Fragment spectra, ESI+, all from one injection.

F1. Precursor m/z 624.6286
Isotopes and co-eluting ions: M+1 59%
#1 606.617 100 [C40H80NO2+]
#2 270.278 44
#3 88.112 34 [C5H14N+]
#4 367.278 25
#5 381.248 20
#6 367.219 20
Result: C40H82NO3+; most likely C40H81NO3 as [M+H]+. No structure assigned. Likely class: Sphingolipids. Confidence 0.96. It comes off at 1124 s. Energy setting: 30.

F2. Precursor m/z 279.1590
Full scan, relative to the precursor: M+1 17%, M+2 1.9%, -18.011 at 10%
#1 149.023 100 [C8H5O3+]
#2 115.061 5
Result: Composition C16H23O4+; not identified further. Likely class: Benzene and substituted derivatives. Confidence 0.91. It comes off at 1119 s. Energy setting: 30.
Candidates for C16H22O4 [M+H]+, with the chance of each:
  Dibutyl phthalate, CCCCOC(=O)c1ccccc1C(=O)OCCCC: 0.26
  Diisobutyl phthalate, CC(C)COC(=O)c1ccccc1C(=O)OCC(C)C: 0.05
  Octyl hydrogen phthalate, CCCCCCCCOC(=O)c1ccccc1C(=O)O: 0.04
  none of these: 0.65

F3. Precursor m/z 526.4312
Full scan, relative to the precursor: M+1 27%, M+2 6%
#1 133.086 100
#2 89.060 99
#3 327.201 43 [C14H31O8+]
#4 177.111 33
#5 88.112 30
#6 502.385 12
#7 233.173 11
Result: Composition C27H60NO8+; not identified further. Likely class: Organooxygen compounds. Confidence 0.99. It comes off at 1124 s. Energy setting: 30.

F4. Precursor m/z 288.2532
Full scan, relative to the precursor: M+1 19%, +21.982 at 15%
#1 106.086 100 [C4H12NO2+]
#2 88.076 38 [C4H10NO+]
#3 288.254 17 [precursor]
#4 227.200 17 [C14H27O2+]
#5 101.060 12 [C5H9O2+]
#6 145.103 9
#7 173.830 8
#8 58.074 8
#9 57.069 8 [C4H9+]
Result: Lauryl diethanolamide, CCCCCCCCCCCC(=O)N(CCO)CCO or a close isomer (C16H33NO3, [M+H]+). Confidence 0.97. It comes off at 1121 s. Energy setting: 30.
Candidates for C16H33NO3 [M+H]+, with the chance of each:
  Lauryl diethanolamide, CCCCCCCCCCCC(=O)N(CCO)CCO: 0.16
  none of these: 0.84

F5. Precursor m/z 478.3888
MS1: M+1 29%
#1 88.112 100 [C5H14N+]
Result: Tentative composition C29H52NO4+. Confidence 0.76. It comes off at 1121 s. Energy setting: 30.

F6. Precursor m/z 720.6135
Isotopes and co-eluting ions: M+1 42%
#1 615.537 100 [C43H69NO+•]
#2 407.317 97
#3 81.070 79 [C6H9+]
#4 505.425 79 [C32H57O4+]
#5 121.101 76 [C9H13+]
#6 423.347 71
#7 95.086 60 [C7H11+]
#8 135.117 59 [C10H15+]
#9 601.530 55
#10 123.117 54 [C9H15+]
#11 109.101 48 [C8H13+]
#12 283.226 48 [C17H31O3+]
#13 191.180 42
#14 209.193 35
Result: Composition C44H82NO6+; not identified further. Likely class: Glycerolipids. Confidence 0.92. It comes off at 1119 s. Energy setting: 30.

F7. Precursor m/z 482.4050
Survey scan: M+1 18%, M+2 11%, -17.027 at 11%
#1 89.060 100
#2 133.085 77
#3 283.175 47 [C12H27O7+]
#4 102.128 22
#5 88.112 19
#6 132.935 14
#7 177.111 13
#8 268.758 13
#9 456.548 13
Result: Composition C25H56NO7+; not identified further. Likely class: Organooxygen compounds. Confidence 0.98. It comes off at 1122 s. Energy setting: 30.

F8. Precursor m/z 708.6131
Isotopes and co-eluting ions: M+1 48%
#1 409.331 100 [C25H45O4+]
#2 589.517 89 [C38H69O4+]
#3 423.347 79
#4 495.267 58
#5 551.328 52
#6 421.334 45
#7 85.065 35 [C5H9O+]
#8 437.363 33 [C27H49O4+]
#9 411.349 30
#10 607.392 29
#11 95.085 28 [C7H11+]
#12 81.070 27 [C6H9+]
#13 663.458 18
#14 123.117 18 [C9H15+]
#15 121.101 17 [C9H13+]
#16 83.086 17 [C6H11+]
#17 109.101 16 [C8H13+]
#18 575.508 14
#19 97.101 14 [C7H13+]
#20 88.112 12
#21 465.393 12 [C29H53O4+]
#22 135.117 10 [C10H15+]
Result: Tentative composition C43H82NO6+. It comes off at 1118 s. Energy setting: 30.

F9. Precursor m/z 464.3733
#1 74.096 100 [C4H12N+]
#2 88.112 39 [C5H14N+]
#3 102.127 21 [C6H16N+]
#4 97.065 21 [C6H9O+]
#5 238.286 18
#6 124.069 17
#7 301.057 16
#8 167.806 15
#9 51.971 13
Result: Composition C28H50NO4+; not identified further. Confidence 0.98. It comes off at 1120 s. Energy setting: 30.

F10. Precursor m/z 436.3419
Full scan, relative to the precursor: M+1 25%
#1 149.023 100 [C8H5O3+]
#2 167.034 23 [C8H7O4+]
#3 71.085 17 [C5H11+]
#4 57.070 8 [C4H9+]
#5 74.096 5
#6 88.112 5
Result: C26H46NO4+; most likely C26H42O4 as [M+NH4]+. No structure assigned. Likely class: Benzene and substituted derivatives. Confidence 0.97. It comes off at 1121 s. Energy setting: 30.

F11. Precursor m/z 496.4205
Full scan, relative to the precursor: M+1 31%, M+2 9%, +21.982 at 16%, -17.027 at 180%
#1 89.059 100
#2 283.174 72 [C12H27O7+]
#3 133.086 52
#4 177.113 34
Result: C26H58NO7+; most likely C26H54O7 as [M+NH4]+. No structure assigned. Likely class: Organooxygen compounds. Confidence 0.92. It comes off at 1120 s. Energy setting: 30.
Candidates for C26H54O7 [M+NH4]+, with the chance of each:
  3,6,9,12,15,18-Hexaoxadotriacontan-1-ol, CCCCCCCCCCCCCCOCCOCCOCCOCCOCCOCCO: 0.30
  CCCCCCCCCCCCC(C)OCCOCCOCCOCCOCCOCCO (in silico): 0.07
  none of these: 0.63

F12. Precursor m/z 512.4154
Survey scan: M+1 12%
#1 133.086 100 [C6H13O3+]
#2 89.060 61 [C4H9O2+]
#3 88.112 30
#4 177.113 26
#5 256.264 22
#6 327.203 22
#7 250.156 15 [C15H22O3+•]
#8 102.128 15
Result: Composition C26H58NO8+; not identified further. Likely class: Organooxygen compounds. Confidence 0.99. It comes off at 1125 s. Energy setting: 30.

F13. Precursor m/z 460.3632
#1 159.065 100 [C7H11O4+]
#2 119.085 96 [C9H11+]
#3 88.112 91
#4 383.314 59 [C23H43O4+]
#5 102.128 57
#6 135.081 31 [C9H11O+]
#7 59.060 25
#8 74.979 24
#9 92.077 20
#10 88.106 20
#11 91.898 20
Result: Composition C25H50NO6+; not identified further. Confidence 0.96. It comes off at 1126 s. Energy setting: 30.

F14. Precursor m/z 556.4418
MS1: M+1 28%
#1 133.085 100 [C6H13O3+]
#2 89.060 62 [C4H9O2+]
#3 177.113 37
#4 88.112 32
#5 443.825 22
#6 59.060 20
#7 102.128 19
#8 346.933 18
#9 107.873 18
Result: Composition C28H62NO9+; not identified further. Confidence 0.97. It comes off at 1121 s. Energy setting: 30.

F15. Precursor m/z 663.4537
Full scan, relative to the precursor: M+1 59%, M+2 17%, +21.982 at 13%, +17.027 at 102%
#1 495.265 100 [C30H40O4P+]
#2 551.328 60 [C34H48O4P+]
#3 607.391 27 [C38H56O4P+]
#4 439.202 26 [C26H32O4P+]
#5 250.254 10
#6 496.269 8
#7 383.140 6 [C22H24O4P+]
#8 88.112 4
#9 331.822 4
Result: Putatively Tris(2,4-di-tert-butylphenyl)phosphate (C42H63O4P, [M+H]+): CC(C)(C)c1ccc(OP(=O)(Oc2ccc(C(C)(C)C)cc2C(C)(C)C)Oc2ccc(C(C)(C)C)cc2C(C)(C)C)c(C(C)(C)C)c1 Stereochemistry is not determined. Class: Organic phosphoric acids and derivatives. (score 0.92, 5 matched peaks). It comes off at 1119 s. Energy setting: 30.

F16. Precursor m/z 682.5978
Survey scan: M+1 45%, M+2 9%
#1 397.331 100 [C24H45O4+]
#2 423.347 81 [C26H47O4+]
#3 549.487 78 [C35H65O4+]
#4 95.085 29 [C7H11+]
#5 563.501 28 [C36H67O4+]
#6 383.316 27 [C23H43O4+]
#7 99.080 24 [C6H11O+]
#8 437.364 22
#9 81.070 18 [C6H9+]
#10 409.332 16
#11 97.101 13 [C7H13+]
#12 109.101 12 [C8H13+]
#13 123.116 12 [C9H15+]
#14 85.065 11 [C5H9O+]
#15 424.350 11
#16 137.132 10 [C10H17+]
#17 111.117 10 [C8H15+]
#18 535.472 9 [C34H63O4+]
#19 83.085 8 [C6H11+]
#20 149.133 7
#21 151.147 7 [C11H19+]
#22 76.918 6
Result: Level 3: TG 38:1 | C41H76O6 | [M+NH4]+. Sum composition; the individual chains are not resolved. It comes off at 1119 s. Energy setting: 30.

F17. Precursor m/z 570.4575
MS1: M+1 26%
#1 89.060 100 [C4H9O2+]
#2 133.086 94 [C6H13O3+]
#3 177.112 40 [C8H17O4+]
#4 88.112 19
#5 371.229 13
#6 130.939 12
#7 125.847 11
Result: C29H64NO9+; most likely C29H60O9 as [M+NH4]+. No structure assigned. Likely class: Organooxygen compounds. Confidence 0.94. It comes off at 1124 s. Energy setting: 30.
Candidates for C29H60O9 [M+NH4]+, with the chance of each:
  CCCCCCCCCCCC(C)OCCOCCOCCOCCOCCOCCOCCOCCO: 0.26
  CCCCCCCCCCCCCOCCOCCOCCOCCOCCOCCOCCOCCO: 0.14
  CCCCCCCCCCC(CC)OCCOCCOCCOCCOCCOCCOCCOCCO (in silico): 0.04
  CCCCCCC(CCCCCC)OCCOCCOCCOCCOCCOCCOCCOCCO (in silico): 0.03
  none of these: 0.53

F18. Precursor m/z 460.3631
#1 159.065 100 [C7H11O4+]
#2 88.112 93
#3 119.085 74 [C9H11+]
#4 383.316 60
#5 102.128 46
#6 59.060 24
#7 135.093 23
#8 117.871 21
Result: Composition C25H50NO6+; not identified further. Confidence 0.96. It comes off at 1120 s. Energy setting: 30.

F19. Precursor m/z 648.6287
#1 250.253 100 [C17H32N+]
#2 238.253 35 [C16H32N+]
#3 268.264 17 [C17H34NO+]
#4 630.622 11
#5 648.621 11 [precursor]
#6 88.112 4 [C5H14N+]
#7 280.263 4 [C18H34NO+]
#8 251.257 4
#9 120.976 4
Result: C42H82NO3+; most likely C42H81NO3 as [M+H]+. No structure assigned. Likely class: Sphingolipids. Confidence 0.98. It comes off at 1119 s. Energy setting: 30.

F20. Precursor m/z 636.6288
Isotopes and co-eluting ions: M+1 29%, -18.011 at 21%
#1 636.626 100 [precursor]
#2 250.253 64 [C17H32N+]
#3 618.616 17 [C41H80NO2+]
#4 270.280 14 [C17H36NO+]
#5 88.112 11 [C5H14N+]
#6 560.895 9
#7 95.086 9 [C7H11+]
#8 114.899 8
#9 303.167 8
#10 499.209 8
#11 272.862 8
#12 134.905 7
#13 105.901 7
Result: C41H82NO3+; most likely C41H81NO3 as [M+H]+. No structure assigned. Confidence 0.92. It comes off at 1119 s. Energy setting: 30.

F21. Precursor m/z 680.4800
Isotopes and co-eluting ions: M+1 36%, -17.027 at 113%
#1 495.266 100 [C30H40O4P+]
#2 551.328 80 [C34H48O4P+]
#3 645.584 67
#4 88.112 59
#5 353.302 54
#6 323.278 46
#7 121.101 39 [C9H13+]
Result: Composition C42H67NO4P+; not identified further. Another ion of the same compound would help confirm this. Confidence 0.97. It comes off at 1123 s. Energy setting: 30.

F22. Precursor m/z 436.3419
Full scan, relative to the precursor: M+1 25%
#1 149.023 100 [C8H5O3+]
#2 167.034 22 [C8H7O4+]
#3 71.085 14 [C5H11+]
#4 57.070 7 [C4H9+]
#5 88.112 5
#6 74.096 4
Result: C26H46NO4+; most likely C26H42O4 as [M+NH4]+. No structure assigned. Likely class: Benzene and substituted derivatives. Confidence 0.97. It comes off at 1127 s. Energy setting: 30.

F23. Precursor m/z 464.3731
#1 74.096 100 [C4H12N+]
#2 88.112 36 [C5H14N+]
#3 102.127 17 [C6H16N+]
#4 395.779 12
#5 96.936 12
#6 385.217 11
Result: Composition C28H50NO4+; not identified further. Confidence 0.98. It comes off at 1126 s. Energy setting: 30.

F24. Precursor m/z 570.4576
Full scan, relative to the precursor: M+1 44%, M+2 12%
#1 89.060 100 [C4H9O2+]
#2 133.086 100 [C6H13O3+]
#3 177.112 25 [C8H17O4+]
#4 88.112 23
#5 371.227 20 [C16H35O9+]
#6 93.131 13
#7 380.388 12
#8 86.985 11
#9 207.206 11
Result: Composition C29H64NO9+; not identified further. Likely class: Organooxygen compounds. Confidence 0.97. It comes off at 1118 s. Energy setting: 30.

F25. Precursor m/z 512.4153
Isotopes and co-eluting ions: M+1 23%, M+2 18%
#1 133.086 100 [C6H13O3+]
#2 89.060 95 [C4H9O2+]
#3 88.112 45
#4 59.060 35
#5 327.199 28
#6 283.262 23
#7 109.034 23
#8 177.112 21 [C8H17O4+]
#9 99.036 19
Result: Composition C26H58NO8+; not identified further. Confidence 0.99. It comes off at 1118 s. Energy setting: 30.

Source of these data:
Mass spectrometer: Thermo Orbitrap ID-X Tribrid
Run details: run type: pooled QC; method: positive mode lipidomics, C18; material: Worms; chromatography: Reversed phase; Thermo Accucore Vanquish C18+ UHPLC (100 x 2.1mm, 1.5um)
Project: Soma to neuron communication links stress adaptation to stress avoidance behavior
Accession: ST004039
